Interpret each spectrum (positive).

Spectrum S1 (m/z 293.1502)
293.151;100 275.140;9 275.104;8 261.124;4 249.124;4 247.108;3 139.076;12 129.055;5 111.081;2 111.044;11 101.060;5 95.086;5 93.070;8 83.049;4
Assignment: Composition C15H21N2O4+; not identified further. Retention time: 0.7 min.
Fragment ions: 83.049: C5H7O+; 93.070: C7H9+; 95.086: C7H11+ (C8H10N2O4 lost); 101.060: C5H9O2+ (C10H12N2O2 lost); 111.044: C6H7O2+ (C9H14N2O2 lost); 111.081: C7H11O+ (C8H10N2O3 lost); 129.055: C6H9O3+ (C9H12N2O lost); 139.076: C8H11O2+ (C7H10N2O2 lost); 247.108: C13H15N2O3+ (C2H6O lost); 249.124: C13H17N2O3+ (C2H4O lost); 261.124: C14H17N2O3+ (CH4O lost); 275.140: C15H19N2O3+ (H2O lost); 293.151: precursor

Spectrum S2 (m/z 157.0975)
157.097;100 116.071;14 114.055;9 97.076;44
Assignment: Composition C7H13N2O2+; not identified further. Retention time: 0.7 min.
Fragment ions: 97.076: C5H9N2+ (C2H4O2 lost); 114.055: C5H8NO2+ (C2H5N lost); 116.071: C5H10NO2+ (C2H3N lost); 157.097: precursor

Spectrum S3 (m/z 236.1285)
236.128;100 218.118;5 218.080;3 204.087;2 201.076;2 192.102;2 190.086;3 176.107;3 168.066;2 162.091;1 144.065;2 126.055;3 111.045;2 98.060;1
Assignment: Composition C13H18NO3+; not identified further. Retention time: 1.0 min.
Fragment ions: 98.060: C5H8NO+ (C8H10O2 lost); 111.045: C6H7O2+ (C7H11NO lost); 126.055: C6H8NO2+ (C7H10O lost); 144.065: C6H10NO3+ (C7H8 lost); 162.091: C10H12NO+ (C3H6O2 lost); 168.066: C8H10NO3+ (C5H8 lost); 176.107: C11H14NO+ (C2H4O2 lost); 190.086: C11H12NO2+ (C2H6O lost); 192.102: C11H14NO2+ (C2H4O lost); 218.118: C13H16NO2+ (H2O lost); 236.128: precursor

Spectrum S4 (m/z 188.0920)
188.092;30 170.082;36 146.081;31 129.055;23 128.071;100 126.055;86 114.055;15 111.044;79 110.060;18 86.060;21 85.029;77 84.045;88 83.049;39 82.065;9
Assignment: Composition C8H14NO4+; not identified further. Class: Organooxygen compounds. Retention time: 1.0 min.
Fragment ions: 82.065: C5H8N+ (C3H6O4 lost); 83.049: C5H7O+ (C3H7NO3 lost); 84.045: C4H6NO+ (C4H8O3 lost); 85.029: C4H5O2+ (C4H9NO2 lost); 86.060: C4H8NO+ (C4H6O3 lost); 110.060: C6H8NO+ (C2H6O3 lost); 111.044: C6H7O2+ (C2H7NO2 lost); 114.055: C5H8NO2+ (C3H6O2 lost); 126.055: C6H8NO2+ (C2H6O2 lost); 128.071: C6H10NO2+ (C2H4O2 lost); 129.055: C6H9O3+ (C2H5NO lost); 146.081: C6H12NO3+ (C2H2O lost); 170.082: C8H12NO3+ (H2O lost); 188.092: precursor

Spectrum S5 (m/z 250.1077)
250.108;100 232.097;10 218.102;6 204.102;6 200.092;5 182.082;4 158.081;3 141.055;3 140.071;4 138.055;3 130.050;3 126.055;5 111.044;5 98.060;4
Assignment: Composition C13H16NO4+; not identified further. Retention time: 1.0 min.
Fragment ions: 98.060: C5H8NO+ (C8H8O3 lost); 111.044: C6H7O2+ (C7H9NO2 lost); 126.055: C6H8NO2+ (C7H8O2 lost); 130.050: C5H8NO3+ (C8H8O lost); 138.055: C7H8NO2+ (C6H8O2 lost); 140.071: C7H10NO2+ (C6H6O2 lost); 141.055: C7H9O3+ (C6H7NO lost); 158.081: C7H12NO3+ (C6H4O lost); 182.082: C9H12NO3+ (C4H4O lost); 200.092: C9H14NO4+ (C4H2 lost); 204.102: C12H14NO2+ (CH2O2 lost); 232.097: C13H14NO3+ (H2O lost); 250.108: precursor

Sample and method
Source given for the study: Ocean Environmental Samples
MS platform: Q Exactive
Method: Q Exactive
Dataset: 220420 EcoHABMBARI0421 EnvMetabOrbi
Keywords: Ocean
